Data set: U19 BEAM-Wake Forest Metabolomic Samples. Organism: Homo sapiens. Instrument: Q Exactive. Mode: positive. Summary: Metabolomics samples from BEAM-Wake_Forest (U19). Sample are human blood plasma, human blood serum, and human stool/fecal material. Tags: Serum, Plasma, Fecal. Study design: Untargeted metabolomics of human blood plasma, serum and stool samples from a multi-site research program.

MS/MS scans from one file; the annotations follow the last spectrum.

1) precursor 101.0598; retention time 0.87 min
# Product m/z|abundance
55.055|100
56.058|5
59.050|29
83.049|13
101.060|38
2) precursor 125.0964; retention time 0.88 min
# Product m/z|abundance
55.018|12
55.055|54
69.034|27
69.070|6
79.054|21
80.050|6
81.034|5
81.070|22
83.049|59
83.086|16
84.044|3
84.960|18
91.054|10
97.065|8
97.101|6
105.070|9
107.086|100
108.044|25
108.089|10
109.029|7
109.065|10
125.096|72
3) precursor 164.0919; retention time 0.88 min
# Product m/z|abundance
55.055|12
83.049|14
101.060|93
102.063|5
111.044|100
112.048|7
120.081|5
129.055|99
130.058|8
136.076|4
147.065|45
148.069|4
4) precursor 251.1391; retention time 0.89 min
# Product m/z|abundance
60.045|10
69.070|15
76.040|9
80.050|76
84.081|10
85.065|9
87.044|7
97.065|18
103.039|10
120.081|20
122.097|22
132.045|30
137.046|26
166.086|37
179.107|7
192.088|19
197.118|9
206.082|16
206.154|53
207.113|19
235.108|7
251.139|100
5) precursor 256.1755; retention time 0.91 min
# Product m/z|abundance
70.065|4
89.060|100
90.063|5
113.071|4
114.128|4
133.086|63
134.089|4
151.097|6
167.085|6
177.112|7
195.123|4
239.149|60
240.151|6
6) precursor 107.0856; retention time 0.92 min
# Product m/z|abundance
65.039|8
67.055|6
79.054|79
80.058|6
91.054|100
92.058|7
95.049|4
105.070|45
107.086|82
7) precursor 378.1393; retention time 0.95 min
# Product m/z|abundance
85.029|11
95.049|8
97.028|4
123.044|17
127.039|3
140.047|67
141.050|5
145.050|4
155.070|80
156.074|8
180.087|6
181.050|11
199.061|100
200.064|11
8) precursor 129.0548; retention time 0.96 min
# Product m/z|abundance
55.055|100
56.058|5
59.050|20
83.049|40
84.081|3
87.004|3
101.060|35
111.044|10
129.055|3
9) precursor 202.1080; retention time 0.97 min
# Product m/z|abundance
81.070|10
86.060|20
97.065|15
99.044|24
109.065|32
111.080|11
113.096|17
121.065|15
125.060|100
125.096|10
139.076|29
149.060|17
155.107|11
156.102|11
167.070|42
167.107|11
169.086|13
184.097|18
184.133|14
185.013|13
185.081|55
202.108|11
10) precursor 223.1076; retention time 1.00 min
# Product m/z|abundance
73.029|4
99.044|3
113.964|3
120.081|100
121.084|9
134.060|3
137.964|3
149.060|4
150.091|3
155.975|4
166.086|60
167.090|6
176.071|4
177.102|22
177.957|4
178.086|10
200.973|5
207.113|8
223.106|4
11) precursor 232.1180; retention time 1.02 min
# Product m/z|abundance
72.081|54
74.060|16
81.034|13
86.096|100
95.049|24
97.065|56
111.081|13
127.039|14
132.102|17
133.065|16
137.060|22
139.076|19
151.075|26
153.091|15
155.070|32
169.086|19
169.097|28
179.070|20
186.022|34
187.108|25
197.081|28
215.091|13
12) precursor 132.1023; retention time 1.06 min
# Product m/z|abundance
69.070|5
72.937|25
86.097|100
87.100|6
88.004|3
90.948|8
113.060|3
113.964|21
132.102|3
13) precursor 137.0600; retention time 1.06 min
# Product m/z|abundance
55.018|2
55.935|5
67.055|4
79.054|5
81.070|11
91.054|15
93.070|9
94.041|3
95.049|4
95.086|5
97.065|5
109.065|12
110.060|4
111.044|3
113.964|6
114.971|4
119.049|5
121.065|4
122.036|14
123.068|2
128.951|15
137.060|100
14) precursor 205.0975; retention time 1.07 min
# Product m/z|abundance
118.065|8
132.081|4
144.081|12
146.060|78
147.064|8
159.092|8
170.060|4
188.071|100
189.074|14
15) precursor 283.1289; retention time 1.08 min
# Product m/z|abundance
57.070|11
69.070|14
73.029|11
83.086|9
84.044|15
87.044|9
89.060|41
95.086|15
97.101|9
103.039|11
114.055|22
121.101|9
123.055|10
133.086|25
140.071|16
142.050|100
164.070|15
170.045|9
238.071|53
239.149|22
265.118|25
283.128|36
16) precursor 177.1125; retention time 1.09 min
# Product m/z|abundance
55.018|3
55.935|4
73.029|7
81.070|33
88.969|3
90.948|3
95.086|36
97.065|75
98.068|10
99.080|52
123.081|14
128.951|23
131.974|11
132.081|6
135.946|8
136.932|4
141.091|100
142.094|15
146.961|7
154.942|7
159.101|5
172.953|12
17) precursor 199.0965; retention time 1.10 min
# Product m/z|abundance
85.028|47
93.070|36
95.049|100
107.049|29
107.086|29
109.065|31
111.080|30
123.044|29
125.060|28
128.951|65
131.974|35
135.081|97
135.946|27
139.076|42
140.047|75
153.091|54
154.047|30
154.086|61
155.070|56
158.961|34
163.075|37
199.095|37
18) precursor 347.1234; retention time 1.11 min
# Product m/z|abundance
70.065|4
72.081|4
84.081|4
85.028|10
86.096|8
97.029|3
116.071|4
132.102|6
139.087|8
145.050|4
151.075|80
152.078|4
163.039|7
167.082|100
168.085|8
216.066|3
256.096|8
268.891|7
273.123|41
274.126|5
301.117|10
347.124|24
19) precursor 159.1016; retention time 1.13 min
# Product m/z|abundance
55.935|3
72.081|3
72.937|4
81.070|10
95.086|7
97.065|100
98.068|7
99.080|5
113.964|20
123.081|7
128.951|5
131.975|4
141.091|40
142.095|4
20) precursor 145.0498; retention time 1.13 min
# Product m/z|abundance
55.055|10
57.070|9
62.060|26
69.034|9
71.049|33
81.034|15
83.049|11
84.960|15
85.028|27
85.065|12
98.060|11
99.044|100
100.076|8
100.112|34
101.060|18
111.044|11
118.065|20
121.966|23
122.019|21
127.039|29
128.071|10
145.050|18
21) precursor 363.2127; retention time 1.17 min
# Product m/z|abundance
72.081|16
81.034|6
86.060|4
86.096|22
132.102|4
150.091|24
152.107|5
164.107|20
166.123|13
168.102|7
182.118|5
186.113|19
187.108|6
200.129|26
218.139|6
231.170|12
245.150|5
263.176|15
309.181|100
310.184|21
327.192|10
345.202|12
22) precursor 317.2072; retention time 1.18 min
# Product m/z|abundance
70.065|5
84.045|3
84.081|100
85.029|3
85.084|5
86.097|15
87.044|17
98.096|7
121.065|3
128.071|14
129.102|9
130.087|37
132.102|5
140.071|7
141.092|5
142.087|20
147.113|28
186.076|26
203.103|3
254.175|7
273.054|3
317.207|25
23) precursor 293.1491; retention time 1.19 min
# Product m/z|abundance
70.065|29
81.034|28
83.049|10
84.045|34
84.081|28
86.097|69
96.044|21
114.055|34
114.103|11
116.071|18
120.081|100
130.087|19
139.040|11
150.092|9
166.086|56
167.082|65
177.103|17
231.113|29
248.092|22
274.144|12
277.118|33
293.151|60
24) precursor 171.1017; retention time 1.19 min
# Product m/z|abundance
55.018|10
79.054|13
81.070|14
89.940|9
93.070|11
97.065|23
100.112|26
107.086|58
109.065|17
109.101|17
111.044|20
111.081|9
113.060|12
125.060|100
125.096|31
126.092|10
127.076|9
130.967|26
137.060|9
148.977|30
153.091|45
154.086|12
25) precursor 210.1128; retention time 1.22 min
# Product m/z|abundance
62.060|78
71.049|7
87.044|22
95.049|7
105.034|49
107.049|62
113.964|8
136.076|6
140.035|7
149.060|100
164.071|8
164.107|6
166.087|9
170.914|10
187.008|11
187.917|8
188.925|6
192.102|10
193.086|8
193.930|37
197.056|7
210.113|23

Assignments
1 (101.0598): The ion is C5H9O2+. Likely class: Lactones. May be an in-source fragment. Estimated probability 1.00.
Fragment ions: 55.055 C4H7+; 59.050 C3H7O+; 83.049 C5H7O+; 101.060 precursor
2 (125.0964): The ion is C8H13O+. May be an in-source fragment.
Fragment ions: 55.018 C3H3O+; 55.055 C4H7+; 69.034 C4H5O+; 69.070 C5H9+; 79.054 C6H7+; 81.034 C5H5O+; 81.070 C6H9+; 83.049 C5H7O+; 83.086 C6H11+; 91.054 C7H7+; 97.065 C6H9O+; 97.101 C7H13+; 107.086 C8H11+; 109.065 C7H9O+; 125.096 precursor
3 (164.0919): The ion is C6H14NO4+. Estimated probability 1.00.
Fragment ions: 55.055 C4H7+; 83.049 C5H7O+; 101.060 C5H9O2+; 111.044 C6H7O2+; 129.055 C6H9O3+; 147.065 C6H11O4+
4 (251.1391): The ion is C13H19N2O3+. Estimated probability 0.98.
Fragment ions: 60.045 C2H6NO+; 69.070 C5H9+; 76.040 C2H6NO2+; 80.050 C5H6N+; 84.081 C5H10N+; 85.065 C5H9O+; 87.044 C4H7O2+; 97.065 C6H9O+; 103.039 C4H7O3+; 120.081 C8H10N+; 122.097 C8H12N+; 132.045 C8H6NO+; 166.086 C9H12NO2+; 179.107 C11H15O2+; 197.118 C11H17O3+; 206.082 C11H12NO3+; 207.113 C11H15N2O2+; 235.108 C12H15N2O3+; 251.139 precursor
5 (256.1755): [M+NH4]+ of C10H22O6: pentaethylene glycol, OCCOCCOCCOCCOCCO. Likely class: Organooxygen compounds.
Fragment ions: 89.060 C4H9O2+ (piece *CCOCCO); 133.086 C6H13O3+ (piece *CCOCCOCCO); 151.097 C6H15O4+ (piece *OCCOCCOCCO); 177.112 C8H17O4+ (piece *CCOCCOCCOCCO); 239.149 C10H23O6+
Possible structures for C10H22O6 [M+NH4]+ (probability): pentaethylene glycol, OCCOCCOCCOCCOCCO (90%); not listed (10%)
6 (107.0856): The ion is C8H11+.
Fragment ions: 65.039 C5H5+; 67.055 C5H7+; 79.054 C6H7+; 91.054 C7H7+; 107.086 precursor
7 (378.1393): Glucosyringic acid, COc1cc(C(=O)O)cc(OC)c1OC1OC(CO)C(O)C(O)C1O or a close isomer (C15H20O10, [M+NH4]+). Likely class: Tannins. Estimated probability 0.94.
Fragment ions: 85.029 C4H5O2+; 95.049 C6H7O+; 123.044 C7H7O2+; 140.047 C7H8O3+•; 145.050 C6H9O4+; 155.070 C8H11O3+; 180.087 C6H14NO5+; 181.050 C9H9O4+; 199.061 C9H11O5+
Possible structures for C15H20O10 [M+NH4]+ (probability): Glucosyringic acid, COc1cc(C(=O)O)cc(OC)c1OC1OC(CO)C(O)C(O)C1O (40%); Benzoic acid + 1O, 2MeO, O-Hex, COc1cc(C(=O)OC2OC(CO)C(O)C(O)C2O)cc(OC)c1O (12%); not listed (48%)
8 (129.0548): Likely formula C6H8O3 ([M+H]+, ion C6H9O3+). Likely class: Lactones.
Fragment ions: 55.055 C4H7+; 59.050 C3H7O+; 83.049 C5H7O+; 101.060 C5H9O2+; 111.044 C6H7O2+; 129.055 precursor
Possible structures for C6H8O3 [M+H]+ (probability): Oxepane-2,7-dione, O=C1CCCCC(=O)O1 (14%); not listed (86%)
9 (202.1080): The ion is C9H16NO4+.
Fragment ions: 81.070 C6H9+; 97.065 C6H9O+; 99.044 C5H7O2+; 109.065 C7H9O+; 111.080 C7H11O+; 113.096 C7H13O+; 121.065 C8H9O+; 125.060 C7H9O2+; 125.096 C8H13O+; 139.076 C8H11O2+; 149.060 C9H9O2+; 156.102 C8H14NO2+; 167.070 C9H11O3+; 184.097 C9H14NO3+; 185.081 C9H13O4+; 202.108 precursor
10 (223.1076): Level 3: C11H14N2O3 | [M+H]+ | Glycyl-L-phenylalanine or isomer | N(C(=O)CN)C(Cc1ccccc1)C(=O)O. (Organic acids and derivatives / Carboxylic acids and derivatives).
Fragment ions: 120.081 C8H10N+; 149.060 C9H9O2+; 166.086 C9H12NO2+; 177.102 C10H13N2O+; 223.106 precursor
11 (232.1180): The ion is C10H18NO5+.
Fragment ions: 81.034 C5H5O+; 95.049 C6H7O+; 97.065 C6H9O+; 111.081 C7H11O+; 127.039 C6H7O3+; 133.065 C9H9O+; 137.060 C8H9O2+; 139.076 C8H11O2+; 151.075 C9H11O2+; 153.091 C9H13O2+; 155.070 C8H11O3+; 169.086 C9H13O3+; 179.070 C10H11O3+; 197.081 C10H13O4+; 215.091 C10H15O5+
12 (132.1023): Likely formula C6H13NO2 ([M+H]+, ion C6H14NO2+). Likely class: Carboxylic acids and derivatives.
Fragment ions: 69.070 C5H9+; 86.097 C5H12N+; 132.102 precursor
Possible structures for C6H13NO2 [M+H]+ (probability): Leucine, CC(C)CC(N)C(=O)O (22%); Isoleucine, CCC(C)C(N)C(=O)O (12%); Norleucine, CCCCC(N)C(=O)O (5%); not listed (61%)
13 (137.0600): The ion is C8H9O2+. Estimated probability 0.99.
Fragment ions: 55.018 C3H3O+; 67.055 C5H7+; 79.054 C6H7+; 81.070 C6H9+; 91.054 C7H7+; 93.070 C7H9+; 94.041 C6H6O+•; 95.049 C6H7O+; 109.065 C7H9O+; 111.044 C6H7O2+; 119.049 C8H7O+; 122.036 C7H6O2+•; 137.060 precursor
14 (205.0975): [M+H]+ of Tryptophan (C11H12N2O2); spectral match. NC(Cc1c[nH]c2ccccc12)C(=O)O Ambiguous: O=C(O)CNCc1c[nH]c2ccccc12 fits too. Compound class: Indoles and derivatives.
Fragment ions: 118.065 C8H8N+; 132.081 C9H10N+; 144.081 C10H10N+; 146.060 C9H8NO+; 159.092 C10H11N2+; 170.060 C11H8NO+; 188.071 C11H10NO2+
15 (283.1289): Tentative composition C13H19N2O5+. Estimated probability 0.88.
Fragment ions: 57.070 C4H9+; 69.070 C5H9+; 73.029 C3H5O2+; 83.086 C6H11+; 84.044 C4H6NO+; 87.044 C4H7O2+; 89.060 C4H9O2+; 95.086 C7H11+; 97.101 C7H13+; 103.039 C4H7O3+; 114.055 C5H8NO2+; 121.101 C9H13+; 123.055 C6H7N2O+; 133.086 C6H13O3+; 140.071 C7H10NO2+; 142.050 C6H8NO3+; 164.070 C9H10NO2+; 170.045 C7H8NO4+; 238.071 C11H12NO5+; 265.118 C13H17N2O4+; 283.128 precursor
16 (177.1125): Likely formula C8H16O4 ([M+H]+, ion C8H17O4+). Estimated probability 0.97.
Fragment ions: 73.029 C3H5O2+; 81.070 C6H9+; 95.086 C7H11+; 97.065 C6H9O+; 99.080 C6H11O+; 123.081 C8H11O+; 141.091 C8H13O2+; 159.101 C8H15O3+
17 (199.0965): Best formula C10H14O4 as [M+H]+; not identified further.
Fragment ions: 85.028 C4H5O2+; 93.070 C7H9+; 95.049 C6H7O+; 107.049 C7H7O+; 107.086 C8H11+; 109.065 C7H9O+; 111.080 C7H11O+; 123.044 C7H7O2+; 125.060 C7H9O2+; 135.081 C9H11O+; 139.076 C8H11O2+; 140.047 C7H8O3+•; 153.091 C9H13O2+; 155.070 C8H11O3+; 163.075 C10H11O2+; 199.095 precursor
18 (347.1234): Likely formula C17H18N2O6 ([M+H]+, ion C17H19N2O6+).
Fragment ions: 70.065 C4H8N+; 72.081 C4H10N+; 85.028 C4H5O2+; 86.096 C5H12N+; 116.071 C5H10NO2+; 139.087 C7H11N2O+; 145.050 C6H9O4+; 151.075 C9H11O2+; 163.039 C9H7O3+; 167.082 C8H11N2O2+; 256.096 C15H14NO3+; 273.123 C15H17N2O3+; 347.124 precursor
19 (159.1016): Likely formula C8H14O3 ([M+H]+, ion C8H15O3+). Estimated probability 0.96.
Fragment ions: 81.070 C6H9+; 95.086 C7H11+; 97.065 C6H9O+; 99.080 C6H11O+; 123.081 C8H11O+; 141.091 C8H13O2+
20 (145.0498): The ion is C6H9O4+.
Fragment ions: 55.055 C4H7+; 57.070 C4H9+; 69.034 C4H5O+; 71.049 C4H7O+; 81.034 C5H5O+; 83.049 C5H7O+; 85.028 C4H5O2+; 99.044 C5H7O2+; 101.060 C5H9O2+; 127.039 C6H7O3+; 145.050 precursor
21 (363.2127): Likely formula C16H30N2O7 ([M+H]+, ion C16H31N2O7+). Estimated probability 0.96.
Fragment ions: 72.081 C4H10N+; 81.034 C5H5O+; 86.060 C4H8NO+; 86.096 C5H12N+; 132.102 C6H14NO2+; 150.091 C9H12NO+; 152.107 C9H14NO+; 164.107 C10H14NO+; 166.123 C10H16NO+; 168.102 C9H14NO2+; 182.118 C10H16NO2+; 186.113 C9H16NO3+; 187.108 C8H15N2O3+; 200.129 C10H18NO3+; 218.139 C10H20NO4+; 231.170 C11H23N2O3+; 245.150 C11H21N2O4+; 263.176 C15H23N2O2+; 309.181 C16H25N2O4+; 327.192 C16H27N2O5+; 345.202 C16H29N2O6+
22 (317.2072): Likely formula C15H28N2O5 ([M+H]+, ion C15H29N2O5+). Likely class: Carboxylic acids and derivatives. Estimated probability 0.79.
Fragment ions: 70.065 C4H8N+; 84.081 C5H10N+; 86.097 C5H12N+; 87.044 C4H7O2+; 98.096 C6H12N+; 128.071 C6H10NO2+; 129.102 C6H13N2O+; 130.087 C6H12NO2+; 132.102 C6H14NO2+; 140.071 C7H10NO2+; 141.092 C8H13O2+; 142.087 C7H12NO2+; 147.113 C6H15N2O2+; 186.076 C8H12NO4+; 254.175 C14H24NO3+; 317.207 precursor
Possible structures for C15H28N2O5 [M+H]+ (probability): 9-[[(5S)-5-amino-5-carboxypentyl]amino]-9-oxononanoic acid, NC(CCCCNC(=O)CCCCCCCC(=O)O)C(=O)O (13%); 9-[[(1S)-5-amino-1-carboxypentyl]amino]-9-oxononanoic acid, NCCCCC(NC(=O)CCCCCCCC(=O)O)C(=O)O (in silico) (4%); not listed (83%)
23 (293.1491): Likely formula C15H20N2O4 ([M+H]+, ion C15H21N2O4+). Estimated probability 0.77.
Fragment ions: 70.065 C4H8N+; 81.034 C5H5O+; 83.049 C5H7O+; 84.045 C4H6NO+; 84.081 C5H10N+; 86.097 C5H12N+; 96.044 C5H6NO+; 114.055 C5H8NO2+; 116.071 C5H10NO2+; 120.081 C8H10N+; 130.087 C6H12NO2+; 139.040 C7H7O3+; 150.092 C9H12NO+; 166.086 C9H12NO2+; 167.082 C8H11N2O2+; 177.103 C10H13N2O+; 231.113 C13H15N2O2+; 248.092 C13H14NO4+; 277.118 C14H17N2O4+; 293.151 precursor
24 (171.1017): The ion is C9H15O3+. Estimated probability 1.00.
Fragment ions: 55.018 C3H3O+; 79.054 C6H7+; 81.070 C6H9+; 93.070 C7H9+; 97.065 C6H9O+; 107.086 C8H11+; 109.065 C7H9O+; 109.101 C8H13+; 111.044 C6H7O2+; 111.081 C7H11O+; 113.060 C6H9O2+; 125.060 C7H9O2+; 125.096 C8H13O+; 127.076 C7H11O2+; 137.060 C8H9O2+; 153.091 C9H13O2+
25 (210.1128): The ion is C11H16NO3+. Estimated probability 0.99.
Fragment ions: 62.060 C2H8NO+; 71.049 C4H7O+; 87.044 C4H7O2+; 95.049 C6H7O+; 105.034 C7H5O+; 107.049 C7H7O+; 136.076 C8H10NO+; 140.035 C6H6NO3+; 149.060 C9H9O2+; 164.071 C9H10NO2+; 164.107 C10H14NO+; 166.087 C9H12NO2+; 192.102 C11H14NO2+; 193.086 C11H13O3+; 210.113 precursor
Possible structures for C11H15NO3 [M+H]+ (probability): NCCOC(=O)CCc1ccccc1O (6%); N-(2-hydroxyethyl)-3-(4-hydroxyphenyl)propanamide, O=C(CCc1ccc(O)cc1)NCCO (5%); N-(2-hydroxyethyl)-3-(2-hydroxyphenyl)propanamide, O=C(CCc1ccccc1O)NCCO (4%); not listed (85%)
